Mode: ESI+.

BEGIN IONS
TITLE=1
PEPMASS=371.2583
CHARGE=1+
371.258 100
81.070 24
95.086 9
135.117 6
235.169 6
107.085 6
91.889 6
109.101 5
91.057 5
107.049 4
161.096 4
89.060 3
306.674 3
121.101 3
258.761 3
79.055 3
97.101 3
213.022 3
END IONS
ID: The ion is C24H35O3+. Retention time: 5.8 min.

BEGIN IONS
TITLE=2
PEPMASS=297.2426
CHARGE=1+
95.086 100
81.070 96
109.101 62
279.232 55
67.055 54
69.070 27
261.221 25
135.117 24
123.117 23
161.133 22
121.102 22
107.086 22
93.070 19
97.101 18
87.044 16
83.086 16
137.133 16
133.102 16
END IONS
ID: The ion is C18H33O3+. Retention time: 4.6 min.

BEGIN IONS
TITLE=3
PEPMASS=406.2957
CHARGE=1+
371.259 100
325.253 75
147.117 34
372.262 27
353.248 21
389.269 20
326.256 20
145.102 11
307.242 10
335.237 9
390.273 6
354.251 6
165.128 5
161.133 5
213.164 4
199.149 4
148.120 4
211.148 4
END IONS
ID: Ion C24H40NO4+, likely [M+NH4]+ of C24H36O4; structure open. Retention time: 4.7 min.
Ranked candidates for C24H36O4 [M+NH4]+: 45% 3,12-Diketocholanic acid, CC(CCC(=O)O)C1CCC2C3CCC4CC(=O)CCC4(C)C3CC(=O)C12C; 7% 3,7-Diketocholanic acid, CC(CCC(=O)O)C1CCC2C3C(=O)CC4CC(=O)CCC4(C)C3CCC12C; 48% other

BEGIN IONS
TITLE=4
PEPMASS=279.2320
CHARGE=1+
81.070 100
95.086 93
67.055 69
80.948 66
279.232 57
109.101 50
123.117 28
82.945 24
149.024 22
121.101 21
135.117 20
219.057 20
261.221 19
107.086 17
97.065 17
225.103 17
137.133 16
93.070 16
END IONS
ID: The ion is C18H31O2+. Retention time: 4.6 min.

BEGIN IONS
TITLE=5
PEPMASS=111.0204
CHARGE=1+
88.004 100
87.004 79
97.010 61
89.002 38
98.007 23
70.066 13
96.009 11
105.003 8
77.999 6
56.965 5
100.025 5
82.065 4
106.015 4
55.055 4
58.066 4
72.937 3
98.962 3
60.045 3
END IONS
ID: Not annotated. Retention time: 5.6 min.

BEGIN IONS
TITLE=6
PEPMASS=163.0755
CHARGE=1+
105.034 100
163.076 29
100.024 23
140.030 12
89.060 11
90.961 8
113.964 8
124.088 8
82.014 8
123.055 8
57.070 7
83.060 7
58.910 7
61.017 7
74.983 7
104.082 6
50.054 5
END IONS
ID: The ion is C10H11O2+. May be an in-source fragment. Retention time: 5.6 min.

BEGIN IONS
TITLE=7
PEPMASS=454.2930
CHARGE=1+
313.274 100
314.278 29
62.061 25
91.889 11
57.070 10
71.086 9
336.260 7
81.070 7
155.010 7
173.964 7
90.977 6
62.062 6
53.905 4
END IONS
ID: lysophosphatidylethanolamine; LPE 16:0; C21H44NO7P; [M+H]+. Branching and the place of the chain on the backbone are not determined. Retention time: 5.2 min.

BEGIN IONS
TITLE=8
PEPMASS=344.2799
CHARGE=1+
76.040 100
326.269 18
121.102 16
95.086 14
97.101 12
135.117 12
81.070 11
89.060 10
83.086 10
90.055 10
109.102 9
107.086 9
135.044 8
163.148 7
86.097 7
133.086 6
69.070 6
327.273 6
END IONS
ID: The ion is C19H38NO4+. Retention time: 5.7 min.

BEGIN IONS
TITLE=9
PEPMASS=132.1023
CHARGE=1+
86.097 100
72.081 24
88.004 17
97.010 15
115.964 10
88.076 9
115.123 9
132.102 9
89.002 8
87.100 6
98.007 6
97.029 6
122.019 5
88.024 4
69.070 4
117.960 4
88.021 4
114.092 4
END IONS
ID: Ion C6H14NO2+, likely [M+H]+ of C6H13NO2; structure open. Retention time: 4.9 min.
Ranked candidates for C6H13NO2 [M+H]+: 13% Leucine, CC(C)CC(N)C(=O)O; 6% Isoleucine, CCC(C)C(N)C(=O)O; 4% Norleucine, CCCCC(N)C(=O)O; 77% other

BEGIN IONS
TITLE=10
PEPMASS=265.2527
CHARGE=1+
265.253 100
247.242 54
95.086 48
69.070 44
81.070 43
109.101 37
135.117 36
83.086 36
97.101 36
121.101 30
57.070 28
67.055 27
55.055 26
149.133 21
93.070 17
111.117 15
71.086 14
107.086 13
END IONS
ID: The ion is C18H33O+. Retention time: 5.9 min.

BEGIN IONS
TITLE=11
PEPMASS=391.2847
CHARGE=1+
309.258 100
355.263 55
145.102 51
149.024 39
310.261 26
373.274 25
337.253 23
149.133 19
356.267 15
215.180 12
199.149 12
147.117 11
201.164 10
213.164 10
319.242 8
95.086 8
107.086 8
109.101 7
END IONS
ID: Neutral formula C24H38O4 ([M+H]+); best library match 12-Ketolithocholic acid, SMILES CC(CCC(=O)O)C1CCC2C3CCC4CC(O)CCC4(C)C3CC(=O)C12C. Retention time: 4.7 min.

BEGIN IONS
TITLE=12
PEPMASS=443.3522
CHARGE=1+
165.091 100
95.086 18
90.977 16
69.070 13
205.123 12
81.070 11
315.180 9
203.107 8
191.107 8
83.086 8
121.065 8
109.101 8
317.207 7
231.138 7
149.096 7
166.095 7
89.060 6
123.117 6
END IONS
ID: The ion is C29H47O3+. Retention time: 5.5 min.
Ranked candidates: 17% 13'-carboxy-alpha-tocopherol, Cc1c(C)c2c(c(C)c1O)CCC(C)(CCCC(C)CCCC(C)CCCC(C)C(=O)O)O2 as [M+H-H2O]+; 6% CC(C)=CCCC(C)=CCCC(C)=CCCC(C)(O)CCc1c(C)c(O)c(C)c(C)c1O as [M+H]+; 4% CC(C=O)=CCCC(C)CCCC(C)CCCC1(C)CCc2c(C)c(O)c(C)c(C)c2O1 as [M+H]+ (in silico); 73% other

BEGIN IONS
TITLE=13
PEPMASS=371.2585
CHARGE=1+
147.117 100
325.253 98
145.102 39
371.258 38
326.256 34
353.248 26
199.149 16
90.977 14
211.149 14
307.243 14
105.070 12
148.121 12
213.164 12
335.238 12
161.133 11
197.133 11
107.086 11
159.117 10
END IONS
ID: The ion is C24H35O3+. Retention time: 4.8 min.

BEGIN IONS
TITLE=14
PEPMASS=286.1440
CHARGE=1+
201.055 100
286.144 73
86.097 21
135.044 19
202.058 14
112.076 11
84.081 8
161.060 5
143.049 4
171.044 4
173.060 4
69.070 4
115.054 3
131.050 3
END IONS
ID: Neutral formula C17H19NO3 ([M+H]+); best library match Piperine, SMILES c1cc2c(cc1C=CC=CC(=O)N1CCCCC1)OCO2. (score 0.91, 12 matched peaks). Retention time: 4.6 min.

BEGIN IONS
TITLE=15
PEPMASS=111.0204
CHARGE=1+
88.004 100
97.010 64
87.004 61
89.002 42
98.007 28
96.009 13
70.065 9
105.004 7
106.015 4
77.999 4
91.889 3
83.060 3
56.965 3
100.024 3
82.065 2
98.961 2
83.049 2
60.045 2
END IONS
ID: Unknown. Retention time: 5.8 min.

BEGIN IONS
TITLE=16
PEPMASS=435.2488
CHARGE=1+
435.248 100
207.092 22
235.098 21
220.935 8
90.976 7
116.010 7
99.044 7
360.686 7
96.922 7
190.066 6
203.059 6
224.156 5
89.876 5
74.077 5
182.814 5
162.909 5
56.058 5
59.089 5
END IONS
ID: No annotation. Retention time: 4.5 min.

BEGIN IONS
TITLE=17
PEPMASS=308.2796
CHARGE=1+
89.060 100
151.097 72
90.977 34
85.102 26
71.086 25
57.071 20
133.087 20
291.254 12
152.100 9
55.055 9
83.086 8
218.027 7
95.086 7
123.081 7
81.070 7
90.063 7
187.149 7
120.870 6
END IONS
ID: Ion C16H38NO4+, likely [M+NH4]+ of C16H34O4; structure open. Class: Organooxygen compounds. Retention time: 5.4 min.
Ranked candidates for C16H34O4 [M+NH4]+: 49% 2-[2-(2-decoxyethoxy)ethoxy]ethanol, CCCCCCCCCCOCCOCCOCCO; 14% 2-[2-[2-(8-methylnonoxy)ethoxy]ethoxy]ethanol, CC(C)CCCCCCCOCCOCCOCCO; 6% 2-[2-[2-(3-methylnonoxy)ethoxy]ethoxy]ethanol, CCCCCCC(C)CCOCCOCCOCCO; 4% 2-[2-[2-(7-methylnonoxy)ethoxy]ethoxy]ethanol, CCC(C)CCCCCCOCCOCCOCCO; 27% other

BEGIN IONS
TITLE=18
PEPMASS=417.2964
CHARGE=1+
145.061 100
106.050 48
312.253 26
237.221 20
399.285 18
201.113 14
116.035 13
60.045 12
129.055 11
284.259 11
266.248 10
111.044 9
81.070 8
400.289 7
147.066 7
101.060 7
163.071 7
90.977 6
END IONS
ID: Ion C21H41N2O6+, likely [M+H]+ of C21H40N2O6; structure open. Class: Carboxylic acids and derivatives. Retention time: 5.1 min.
Ranked candidates for C21H40N2O6 [M+H]+: 15% CCCCCCCCCCCCCC(O)CC(=O)NCC(=O)NC(CO)C(=O)O (in silico); 6% CC(C)CCCCCCCCCCC(O)CC(=O)NCC(=O)NC(CO)C(=O)O (in silico); 79% other

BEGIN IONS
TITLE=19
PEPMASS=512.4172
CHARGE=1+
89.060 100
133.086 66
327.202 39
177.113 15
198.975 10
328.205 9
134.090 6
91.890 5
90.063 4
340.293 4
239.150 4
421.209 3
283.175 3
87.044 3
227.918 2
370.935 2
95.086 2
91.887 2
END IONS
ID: Ion C26H58NO8+, likely [M+NH4]+ of C26H54O8; structure open. Retention time: 5.9 min.
Ranked candidates for C26H54O8 [M+NH4]+: 30% Dodecylheptaglycol, CCCCCCCCCCCCOCCOCCOCCOCCOCCOCCOCCO; 5% CCCCCCCCCCC(C)OCCOCCOCCOCCOCCOCCOCCO (in silico); 65% other

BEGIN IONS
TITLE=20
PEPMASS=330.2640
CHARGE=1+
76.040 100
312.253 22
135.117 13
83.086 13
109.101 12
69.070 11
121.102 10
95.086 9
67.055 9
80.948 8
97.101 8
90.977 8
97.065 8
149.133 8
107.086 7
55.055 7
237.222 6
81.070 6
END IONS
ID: [M+H]+ of 3-hydroxyhexadecanoyl glycine (C18H35NO4); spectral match. CCCCCCCCCCCCCC(O)CC(=O)NCC(=O)O The spectrum does not place double bonds or branches. Retention time: 5.5 min.

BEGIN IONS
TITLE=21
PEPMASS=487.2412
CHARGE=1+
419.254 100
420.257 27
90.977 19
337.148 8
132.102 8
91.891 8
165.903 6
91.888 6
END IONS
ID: Not annotated. Retention time: 5.9 min.

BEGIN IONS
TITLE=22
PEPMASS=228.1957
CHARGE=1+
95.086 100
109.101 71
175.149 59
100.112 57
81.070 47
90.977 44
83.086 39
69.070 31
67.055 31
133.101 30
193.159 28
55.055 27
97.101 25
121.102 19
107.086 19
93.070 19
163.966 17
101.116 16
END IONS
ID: The ion is C13H26NO2+. Retention time: 4.9 min.

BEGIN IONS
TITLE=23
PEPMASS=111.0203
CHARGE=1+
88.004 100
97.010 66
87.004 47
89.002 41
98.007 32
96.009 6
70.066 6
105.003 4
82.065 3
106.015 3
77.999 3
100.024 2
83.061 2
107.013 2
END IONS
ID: No annotation. Retention time: 6.0 min.

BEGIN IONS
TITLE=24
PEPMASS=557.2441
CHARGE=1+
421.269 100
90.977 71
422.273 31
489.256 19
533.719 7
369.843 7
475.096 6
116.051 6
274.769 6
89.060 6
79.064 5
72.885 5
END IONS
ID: No annotation. Retention time: 5.7 min.

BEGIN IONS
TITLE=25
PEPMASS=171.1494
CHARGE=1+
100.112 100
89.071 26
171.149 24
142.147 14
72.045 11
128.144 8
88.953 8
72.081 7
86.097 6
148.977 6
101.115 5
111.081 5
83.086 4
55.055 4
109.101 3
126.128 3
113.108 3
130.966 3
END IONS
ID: Ion C9H19N2O+, likely [M+H]+ of C9H18N2O; structure open. Retention time: 5.7 min.
Ranked candidates for C9H18N2O [M+H]+: 4% 3-amino-N-cyclohexylpropanamide, NCCC(=O)NC1CCCCC1; 4% 1-Cyclohexyl-3-ethylurea, CCNC(=O)NC1CCCCC1; 3% 2-amino-N-cyclohexylpropanamide, CC(N)C(=O)NC1CCCCC1; 89% other

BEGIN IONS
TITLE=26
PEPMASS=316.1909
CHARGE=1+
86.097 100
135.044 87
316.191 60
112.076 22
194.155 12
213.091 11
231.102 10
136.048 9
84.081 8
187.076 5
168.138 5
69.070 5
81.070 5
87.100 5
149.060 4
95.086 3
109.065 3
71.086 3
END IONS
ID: C19H25NO3, [M+H]+: piperettine or an isomer (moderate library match). O=C(CCCCC=Cc1ccc2c(c1)OCO2)N1CCCCC1. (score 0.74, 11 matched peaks). Retention time: 5.1 min.

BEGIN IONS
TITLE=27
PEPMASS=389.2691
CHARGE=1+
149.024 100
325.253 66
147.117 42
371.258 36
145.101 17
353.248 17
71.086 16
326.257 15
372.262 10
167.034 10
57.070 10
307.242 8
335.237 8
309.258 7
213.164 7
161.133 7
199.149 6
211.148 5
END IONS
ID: The ion is C24H37O4+. Retention time: 4.7 min.

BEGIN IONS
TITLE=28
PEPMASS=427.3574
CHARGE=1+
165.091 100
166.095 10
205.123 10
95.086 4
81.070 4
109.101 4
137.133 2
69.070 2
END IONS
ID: The ion is C29H47O2+. Class: Prenol lipids. Retention time: 6.0 min.

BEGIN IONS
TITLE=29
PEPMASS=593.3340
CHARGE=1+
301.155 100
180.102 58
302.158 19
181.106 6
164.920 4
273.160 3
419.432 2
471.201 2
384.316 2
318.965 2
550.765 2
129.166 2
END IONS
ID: The ion is C33H45N4O6+. Class: Tetrapyrroles and derivatives. Retention time: 5.7 min.

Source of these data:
Species: Homo sapiens
Mass spectrometer: Q Exactive
Preparation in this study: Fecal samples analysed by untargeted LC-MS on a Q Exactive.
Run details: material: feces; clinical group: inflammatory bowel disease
Dataset: IBD Stool Samples Metabolomics
MassIVE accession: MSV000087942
